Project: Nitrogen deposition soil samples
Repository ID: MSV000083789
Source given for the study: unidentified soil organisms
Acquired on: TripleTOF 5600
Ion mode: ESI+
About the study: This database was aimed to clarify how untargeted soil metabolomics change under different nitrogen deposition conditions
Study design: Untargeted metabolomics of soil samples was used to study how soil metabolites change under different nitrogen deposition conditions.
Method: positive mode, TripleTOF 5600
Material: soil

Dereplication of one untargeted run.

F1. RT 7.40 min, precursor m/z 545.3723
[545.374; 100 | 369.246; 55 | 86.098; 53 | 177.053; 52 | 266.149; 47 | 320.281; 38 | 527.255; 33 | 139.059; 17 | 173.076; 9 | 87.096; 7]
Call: Unknown.

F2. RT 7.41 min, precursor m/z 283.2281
[95.085; 100 = C7H11+ | 67.056; 60 = C5H7+ | 69.069; 54 = C5H9+ | 107.086; 53 = C8H11+ | 81.071; 50 = C6H9+ | 251.206; 43 | 93.072; 41 | 57.074; 36 | 135.116; 31 = C10H15+ | 109.099; 28 | 79.055; 28 = C6H7+ | 91.056; 28 | 237.217; 28 | 43.059; 26 | 71.087; 23 = C5H11+ | 83.085; 20 = C6H11+ | 56.063; 20 | 41.043; 20]
Call: Composition C17H31O3+; not identified further.

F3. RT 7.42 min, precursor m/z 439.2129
[383.151; 100 = C22H23O6+ (C4H8 lost) | 151.076; 91 = C9H11O2+ | 233.082; 79 = C13H13O4+ | 439.209; 38 = precursor | 203.108; 35 = C13H15O2+ | 205.123; 31 = C13H17O2+ | 219.066; 29 = C12H11O4+ | 121.065; 21 = C8H9O+ | 297.076; 16 = C17H13O5+ | 177.057; 13 = C10H9O3+ | 149.061; 11 = C9H9O2+ | 133.065; 9 = C9H9O+ | 207.102; 8 = C12H15O3+ | 327.089; 7 = C18H15O6+ | 355.158; 6 = C21H23O5+ (C5H8O lost) | 215.071; 5 = C13H11O3+ | 163.075; 5 = C10H11O2+ | 191.036; 5 = C10H7O4+]
Call: Likely formula C26H30O6 ([M+H]+, ion C26H31O6+).

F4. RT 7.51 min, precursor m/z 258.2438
[230.247; 100 = C14H32NO+ (CO lost) | 240.231; 88 = C15H30NO+ (H2O lost) | 258.243; 77 = precursor | 72.047; 22 | 212.238; 19 = C14H30N+ (CH2O2 lost) | 62.061; 17 = C2H8NO+ | 44.053; 16 | 57.072; 13 | 71.086; 11 = C5H11+ | 230.269; 10 | 43.058; 10 | 85.103; 8 | 41.041; 5 | 91.058; 5]
Call: Likely formula C15H31NO2 ([M+H]+, ion C15H32NO2+). Likely class: Carboxylic acids and derivatives.
Chance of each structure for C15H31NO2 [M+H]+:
- CCCCCCCCCCCCN(C=O)CCO (in silico) (0.20)
- not listed (0.80)

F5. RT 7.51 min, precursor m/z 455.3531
[409.348; 100 = C29H45O+ (CH2O2 lost) | 455.353; 50 = precursor | 205.161; 23 = C14H21O+ | 203.181; 23 = C15H23+ | 177.165; 22 = C13H21+ | 149.136; 21 | 175.147; 17 | 437.303; 15 | 107.088; 15 | 121.101; 13 = C9H13+ | 189.162; 10 | 437.343; 9 = C30H45O2+ (H2O lost) | 437.354; 9 | 93.070; 9 = C7H9+ | 109.100; 9 = C8H13+ | 95.090; 9 | 353.124; 8 | 169.116; 8]
Call: Composition C30H47O3+; not identified further. Likely class: Prenol lipids.

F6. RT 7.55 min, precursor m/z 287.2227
[111.117; 100 = C8H15+ | 69.070; 34 = C5H9+ | 55.055; 19 = C4H7+ | 43.057; 9 | 185.120; 6 | 121.100; 5 = C9H13+ | 71.050; 4]
Call: 2,2,4-Trimethyl-1,3-pentadienol diisobutyrate, CC(C)C(=O)OCC(C)(C)C(OC(=O)C(C)C)C(C)C; C16H30O4, [M+H]+. No standard was run. Likely class: Carboxylic acids and derivatives.
Chance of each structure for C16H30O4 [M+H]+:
- 2,2,4-Trimethyl-1,3-pentadienol diisobutyrate, CC(C)C(=O)OCC(C)(C)C(OC(=O)C(C)C)C(C)C (0.91)
- not listed (0.09)

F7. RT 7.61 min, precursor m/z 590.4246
[573.398; 100 = C31H57O9+ (NH3 lost) | 590.425; 85 = precursor | 291.232; 33 = C19H31O2+ | 133.087; 31 | 89.061; 26 | 247.209; 22 | 447.263; 18 = C22H39O9+ | 573.278; 15 | 165.090; 13 | 177.113; 12 | 335.257; 12 | 359.212; 10 | 121.066; 10 = C8H9O+ | 447.245; 8 | 71.088; 8 | 315.183; 7 = C16H27O6+ | 191.110; 7 | 45.037; 5]
Call: Likely formula C31H56O9 ([M+NH4]+, ion C31H60NO9+).
Chance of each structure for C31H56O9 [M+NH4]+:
- CCCCCCC(C)(C)c1ccc(OCCOCCOCCOCCOCCOCCOCCOCCO)cc1 (0.19)
- CCCCCCCCCc1ccc(OCCOCCOCCOCCOCCOCCOCCOCCO)cc1 (0.18)
- not listed (0.63)

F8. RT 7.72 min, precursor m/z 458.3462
[441.320; 100 = C25H45O6+ (NH3 lost) | 315.182; 75 = C16H27O6+ | 121.067; 46 | 133.088; 41 | 89.060; 34 | 165.089; 33 | 291.230; 22 | 85.104; 19 | 315.211; 19 | 71.088; 14 | 440.340; 13 = C25H46NO5+ (H2O lost) | 423.268; 13 | 105.071; 12 = C8H9+ | 440.268; 10 | 209.128; 9 | 45.037; 8 | 93.072; 8 | 107.046; 8]
Call: Composition C25H48NO6+; not identified further. Likely class: Benzene and substituted derivatives.

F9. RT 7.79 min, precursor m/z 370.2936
[227.128; 100 = C12H19O4+ | 89.060; 59 | 267.001; 48 | 71.088; 46 | 165.090; 45 = C10H13O2+ | 321.243; 42 = C20H33O3+ (CH7NO lost) | 121.060; 41 | 121.070; 39 | 133.085; 27 | 81.073; 26 | 85.105; 22 | 325.288; 21 | 250.966; 12 | 95.085; 11 = C7H11+ | 93.071; 11 = C7H9+ | 147.082; 9 = C10H11O+ | 45.039; 8 | 43.057; 8]
Call: Composition C21H40NO4+; not identified further.

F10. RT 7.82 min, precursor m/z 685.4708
[668.453; 100 = C35H62N3O9+ (NH3 lost) | 210.152; 27 | 214.142; 15 | 228.161; 12 = C12H22NO3+ | 685.481; 11 = precursor | 668.415; 10 | 668.497; 10 | 196.132; 8 | 430.079; 8 | 346.269; 5 = C17H36N3O4+ | 100.112; 4 = C6H14N+ | 86.097; 4 | 441.297; 3 | 386.331; 3 | 314.203; 2]
Call: Likely formula C35H61N3O9 ([M+NH4]+, ion C35H65N4O9+). Likely class: Peptidomimetics.
Chance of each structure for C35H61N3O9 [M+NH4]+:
- CCC(C)C1C(=O)OC(C(C)C)C(=O)N(C)C(CC(C)C)C(=O)OC(C(C)C)C(=O)N(C)C(C(C)C)C(=O)OC(C(C)C)C(=O)N1C (0.06)
- Enniatin A1, CCC(C)C1C(=O)OC(C(C)C)C(=O)N(C)C(C(C)CC)C(=O)OC(C(C)C)C(=O)N(C)C(C(C)C)C(=O)OC(C(C)C)C(=O)N1C (0.06)
- CCC(C)C1OC(=O)C(C(C)C)N(C)C(=O)C(C(C)C)OC(=O)C(C(C)C)N(C)C(=O)C(C(C)C)OC(=O)C(CC(C)C)N(C)C1=O (0.04)
- not listed (0.84)

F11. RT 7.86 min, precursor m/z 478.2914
[337.271; 100 | 306.279; 24 = C20H36NO+ | 460.263; 23 | 478.296; 18 = precursor | 129.057; 10 | 121.100; 10 = C9H13+ | 306.267; 9 = C16H36NO4+ | 163.070; 9 | 460.288; 8 = C23H43NO6P+ (H2O lost) | 443.300; 8 | 109.106; 7 | 107.047; 7 | 107.087; 6 = C8H11+ | 105.072; 6 | 81.077; 5 | 159.119; 5 = C12H15+ | 135.120; 4 | 133.098; 4]
Call: [M+H]+ of LPE 18:2, C23H44NO7P (rule-based lipid annotation).

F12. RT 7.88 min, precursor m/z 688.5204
[688.519; 100 = precursor | 671.499; 14 = C34H71O12+ (NH3 lost) | 671.473; 11 | 133.086; 10 = C6H13O3+ | 89.061; 8 = C4H9O2+ | 177.114; 6 = C8H17O4+ | 177.058; 5 | 257.245; 4 | 117.094; 3 | 503.300; 3 | 71.087; 3 | 301.277; 2 | 45.039; 2 | 221.138; 2 = C10H21O5+ | 345.290; 2 | 649.452; 2 | 85.103; 2 = C6H13+ | 309.187; 2 = C21H25O2+]
Call: Composition C34H74NO12+; not identified further. Likely class: Organooxygen compounds.

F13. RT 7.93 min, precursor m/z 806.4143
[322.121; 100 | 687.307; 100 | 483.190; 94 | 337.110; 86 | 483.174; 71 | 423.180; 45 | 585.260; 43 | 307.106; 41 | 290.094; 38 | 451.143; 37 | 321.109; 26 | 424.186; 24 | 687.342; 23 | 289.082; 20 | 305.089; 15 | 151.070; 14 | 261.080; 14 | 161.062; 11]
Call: Unassigned.

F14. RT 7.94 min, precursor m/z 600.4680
[600.463; 100 = precursor | 583.434; 42 | 89.060; 22 = C4H9O2+ | 133.085; 20 = C6H13O3+ | 177.111; 9 = C8H17O4+ | 583.399; 7 | 301.270; 7 | 257.243; 5 | 415.249; 4 | 213.218; 4 | 85.101; 4 = C6H13+ | 221.135; 4 | 71.087; 4 = C5H11+ | 45.038; 4 | 353.212; 3 | 117.092; 3 = C6H13O2+ | 169.194; 3 = C12H25+ | 87.044; 3 = C4H7O2+]
Call: The ion is best explained as C30H66NO10+.

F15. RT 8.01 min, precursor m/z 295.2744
[81.071; 100 = C6H9+ | 95.085; 97 = C7H11+ | 67.055; 80 = C5H7+ | 93.070; 53 = C7H9+ | 107.084; 46 | 79.054; 45 = C6H7+ | 91.054; 40 = C7H7+ | 121.100; 39 = C9H13+ | 147.118; 36 = C11H15+ | 109.100; 35 = C8H13+ | 135.113; 33 | 159.115; 23 | 145.095; 22 | 261.227; 20 | 243.211; 16 | 77.036; 15 | 149.130; 15 | 105.072; 15 = C8H9+]
Call: Best formula C18H34N2O as [M+H]+; not identified further.

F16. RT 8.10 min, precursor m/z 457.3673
[191.181; 100 = C14H23+ | 439.352; 42 | 203.179; 41 = C15H23+ | 249.185; 33 = C16H25O2+ | 109.103; 22 = C8H13+ | 177.167; 22 | 175.154; 20 | 173.139; 20 | 121.101; 19 = C9H13+ | 439.326; 19 | 95.083; 19 | 412.318; 17 | 205.198; 17 | 393.337; 16 = C25H45O3+ (C5H4 lost) | 163.146; 15 | 131.087; 14 = C10H11+ | 308.157; 12 | 135.113; 12]
Call: Composition C30H49O3+; not identified further. Likely class: Prenol lipids.
Chance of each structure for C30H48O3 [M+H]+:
- Katonic acid, CC1(C(=O)O)CCC2(C)CCC3(C)C(=CCC4C5(C)CCC(O)C(C)(C)C5CCC43C)C2C1 (0.10)
- Oleanolic acid, CC1(C)CCC2(C(=O)O)CCC3(C)C(=CCC4C5(C)CCC(O)C(C)(C)C5CCC43C)C2C1 (0.06)
- Maprounic acid b805169k075, CC1CCC2(C)CCC3(C)C(=CCC4C5(C)CCC(O)C(C)(C)C5CCC43C)C2C1C(=O)O (0.04)
- not listed (0.80)

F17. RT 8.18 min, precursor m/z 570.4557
[570.458; 100 = precursor | 371.231; 99 = C16H35O9+ | 89.061; 54 = C4H9O2+ | 133.087; 51 = C6H13O3+ | 177.114; 26 = C8H17O4+ | 553.441; 14 | 327.206; 11 | 221.141; 9 | 45.038; 9 | 317.114; 6 | 163.082; 5 | 283.176; 4 | 85.101; 3 | 265.170; 3 | 95.085; 2 | 107.049; 2 | 332.231; 2 | 317.240; 2]
Call: Likely formula C29H60O9 ([M+NH4]+, ion C29H64NO9+).
Chance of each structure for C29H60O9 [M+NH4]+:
- CCCCCCCCCCCC(C)OCCOCCOCCOCCOCCOCCOCCOCCO (0.23)
- CCCCCCCCCCCCCOCCOCCOCCOCCOCCOCCOCCOCCO (0.06)
- CCCCCCC(CCCCCC)OCCOCCOCCOCCOCCOCCOCCOCCO (in silico) (0.03)
- not listed (0.68)

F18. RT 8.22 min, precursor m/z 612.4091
[199.133; 100 = C11H19O3+ | 397.258; 47 = C22H37O6+ | 595.385; 44 = C33H55O9+ (NH3 lost) | 612.406; 34 = precursor | 181.123; 21 = C11H17O2+ | 125.096; 7 = C8H13O+ | 143.073; 6 | 85.066; 5 = C5H9O+ | 197.119; 5 = C11H17O3+ | 163.112; 4 = C11H15O+ | 379.244; 4 | 577.372; 4 | 153.127; 4 | 341.195; 3 | 125.061; 3]
Call: Likely formula C33H54O9 ([M+NH4]+, ion C33H58NO9+). Likely class: Macrolides and analogues.
Chance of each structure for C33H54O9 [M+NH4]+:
- CCC1CC2CCC(O2)C(C)C(=O)OC(CC)CC2CCC(O2)C(C)C(=O)OC(CC)CC2CCC(O2)C(C)C(=O)O1 (in silico) (0.16)
- not listed (0.84)

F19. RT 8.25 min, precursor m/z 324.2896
[62.061; 100 = C2H8NO+ | 324.289; 68 = precursor | 81.071; 62 = C6H9+ | 95.085; 60 = C7H11+ | 44.053; 48 | 105.069; 41 = C8H9+ | 93.070; 41 = C7H9+ | 79.051; 32 | 67.056; 21 = C5H7+ | 121.102; 21 = C9H13+ | 119.082; 21 | 278.229; 16 | 107.086; 15 = C8H11+ | 99.045; 14 = C5H7O2+ | 109.103; 10 | 83.051; 9 | 115.077; 5 | 69.070; 4]
Call: NAE 18:2, C20H37NO2, [M+H]+; N-acylethanolamine by its class-specific fragments.

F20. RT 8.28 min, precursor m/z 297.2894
[81.071; 100 = C6H9+ | 95.085; 85 = C7H11+ | 69.071; 63 = C5H9+ | 263.236; 59 | 67.056; 55 = C5H7+ | 83.086; 55 = C6H11+ | 109.101; 48 = C8H13+ | 55.056; 43 | 79.056; 31 = C6H7+ | 91.055; 30 = C7H7+ | 93.071; 30 = C7H9+ | 245.226; 27 | 97.101; 25 = C7H13+ | 123.117; 24 = C9H15+ | 280.263; 22 = C18H34NO+ (NH3 lost) | 107.086; 22 = C8H11+ | 105.069; 20 = C8H9+ | 133.101; 17 = C10H13+]
Call: Composition C18H37N2O+; not identified further. Another ion of the same compound would help confirm this.

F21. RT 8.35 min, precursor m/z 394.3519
[195.122; 100 = C8H19O5+ | 89.061; 94 | 133.086; 55 | 45.037; 28 | 376.324; 19 | 235.137; 19 | 114.091; 17 | 115.097; 16 | 69.071; 15 = C5H9+ | 177.113; 13 | 151.102; 13 | 67.059; 6 | 57.071; 5 = C4H9+ | 394.356; 5 = precursor | 107.072; 4 | 43.027; 3 | 95.088; 3 | 81.071; 3]
Call: Likely formula C21H44O5 ([M+NH4]+, ion C21H48NO5+). Likely class: Organooxygen compounds.
Chance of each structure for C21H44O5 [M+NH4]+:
- 2-[2-[2-(2-tridecoxyethoxy)ethoxy]ethoxy]ethanol, CCCCCCCCCCCCCOCCOCCOCCOCCO (0.13)
- 2-[2-[2-(2-tridecan-7-yloxyethoxy)ethoxy]ethoxy]ethanol, CCCCCCC(CCCCCC)OCCOCCOCCOCCO (0.06)
- CCCCCCCCCCCC(C)OCCOCCOCCOCCO (in silico) (0.04)
- not listed (0.77)

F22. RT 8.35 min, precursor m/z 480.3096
[480.307; 100 = precursor | 339.293; 21 = C21H39O3+ | 240.138; 10 | 462.302; 5 = C23H45NO6P+ (H2O lost) | 44.051; 3 = C2H6N+ | 281.052; 3 | 148.030; 3 | 223.073; 3 = C8H16O5P+ | 205.072; 2 | 139.062; 2 | 301.261; 2 | 98.984; 2 = H4O4P+ | 83.090; 2 | 71.086; 1 = C5H11+ | 235.169; 1 = C15H23O2+ | 136.029; 1 | 81.070; 1 | 80.049; 1]
Call: Lipid: LPE 18:1 (C23H46NO7P, [M+H]+).

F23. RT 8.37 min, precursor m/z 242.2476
[242.247; 100 = precursor | 88.076; 17 = C4H10NO+ | 102.092; 14 = C5H12NO+ | 57.072; 10 | 43.056; 9 | 74.061; 6 = C3H8NO+ | 71.086; 3 = C5H11+ | 116.106; 3 = C6H14NO+ | 41.042; 3 | 71.050; 3 = C4H7O+ | 69.070; 3 = C5H9+ | 130.123; 3 = C7H16NO+ | 83.086; 2 = C6H11+ | 186.199; 2 | 44.017; 2 | 97.102; 1 = C7H13+ | 72.080; 1 = C4H10N+ | 55.056; 1 = C4H7+]
Call: Composition C15H32NO+; not identified further. Likely class: Fatty Acyls.

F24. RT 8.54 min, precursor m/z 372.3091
[263.236; 100 = C18H31O+ | 95.087; 88 = C7H11+ | 81.071; 63 = C6H9+ | 67.055; 58 | 337.272; 54 = C21H37O3+ (H2O + NH3 lost) | 268.000; 52 | 356.068; 50 | 245.228; 49 = C18H29+ | 109.101; 44 = C8H13+ | 175.148; 38 = C13H19+ | 73.049; 36 | 121.100; 32 = C9H13+ | 133.100; 30 | 266.999; 28 | 93.071; 27 = C7H9+ | 161.131; 26 | 337.248; 23 | 337.287; 21]
Call: Level 3: C21H38O4 | [M+NH4]+ | MG 18:2 or isomer. Compound class: monoacylglycerol.

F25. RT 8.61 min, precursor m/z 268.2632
[69.071; 100 = C5H9+ | 83.087; 83 = C6H11+ | 268.263; 73 = precursor | 55.057; 70 | 97.102; 64 = C7H13+ | 93.070; 50 = C7H9+ | 81.072; 47 = C6H9+ | 95.086; 46 = C7H11+ | 251.238; 46 = C17H31O+ (NH3 lost) | 233.227; 41 = C17H29+ (H2O + NH3 lost) | 135.118; 38 = C10H15+ | 57.073; 35 | 107.086; 35 = C8H11+ | 121.101; 34 = C9H13+ | 149.133; 29 | 114.093; 26 = C6H12NO+ | 111.082; 26 | 97.067; 25]
Call: Composition C17H34NO+; not identified further. Likely class: Fatty Acyls.

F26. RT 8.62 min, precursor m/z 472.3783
[455.354; 100 = C30H47O3+ (NH3 lost) | 409.341; 46 | 391.343; 35 | 437.341; 32 = C30H45O2+ (H2O + NH3 lost) | 203.180; 28 = C15H23+ | 409.358; 27 | 163.151; 22 | 177.161; 19 | 149.130; 15 | 313.230; 15 | 189.169; 14 | 201.165; 13 = C15H21+ | 249.188; 13 = C16H25O2+ | 437.319; 13 | 133.102; 12 = C10H13+ | 119.086; 12 = C9H11+ | 147.117; 11 = C11H15+ | 145.099; 10]
Call: Composition C30H50NO3+; not identified further.

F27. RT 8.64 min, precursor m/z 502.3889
[425.342; 100 = C29H45O2+ (C2H7NO2 lost) | 407.324; 99 | 485.354; 75 | 187.149; 61 = C14H19+ | 467.349; 57 = C31H47O3+ (H2O + NH3 lost) | 189.164; 46 = C14H21+ | 389.318; 29 = C29H41+ | 201.164; 28 = C15H21+ | 435.322; 24 | 449.337; 20 | 145.104; 19 | 175.150; 19 = C13H19+ | 121.102; 17 = C9H13+ | 177.167; 17 | 249.181; 17 | 261.187; 14 = C17H25O2+ | 119.090; 13 | 313.253; 12 = C22H33O+]
Call: Composition C31H52NO4+; not identified further.

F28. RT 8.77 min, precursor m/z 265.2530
[265.251; 100 = precursor | 81.071; 90 = C6H9+ | 95.086; 90 = C7H11+ | 69.072; 81 | 67.056; 78 = C5H7+ | 83.087; 75 = C6H11+ | 55.056; 63 | 93.070; 62 = C7H9+ | 109.103; 58 = C8H13+ | 97.102; 55 = C7H13+ | 79.054; 49 = C6H7+ | 97.066; 48 = C6H9O+ | 111.080; 45 = C7H11O+ | 107.087; 42 = C8H11+ | 135.118; 31 = C10H15+ | 121.100; 31 | 111.114; 25 | 163.145; 25]
Call: Likely formula C18H34O2 ([M+H-H2O]+, ion C18H33O+). Likely class: Fatty Acyls.

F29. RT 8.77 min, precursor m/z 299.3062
[282.280; 100 = C18H36NO+ (NH3 lost) | 247.242; 56 | 69.072; 51 | 55.057; 40 | 265.252; 37 | 83.088; 36 | 135.117; 29 = C10H15+ | 97.102; 29 = C7H13+ | 95.086; 26 = C7H11+ | 81.071; 26 = C6H9+ | 149.133; 24 = C11H17+ | 57.073; 23 | 121.103; 21 = C9H13+ | 93.072; 17 = C7H9+ | 163.148; 17 = C12H19+ | 97.066; 17 = C6H9O+ | 43.058; 16 | 177.164; 16]
Call: Likely formula C18H38N2O ([M+H]+, ion C18H39N2O+). Likely class: Fatty Acyls.
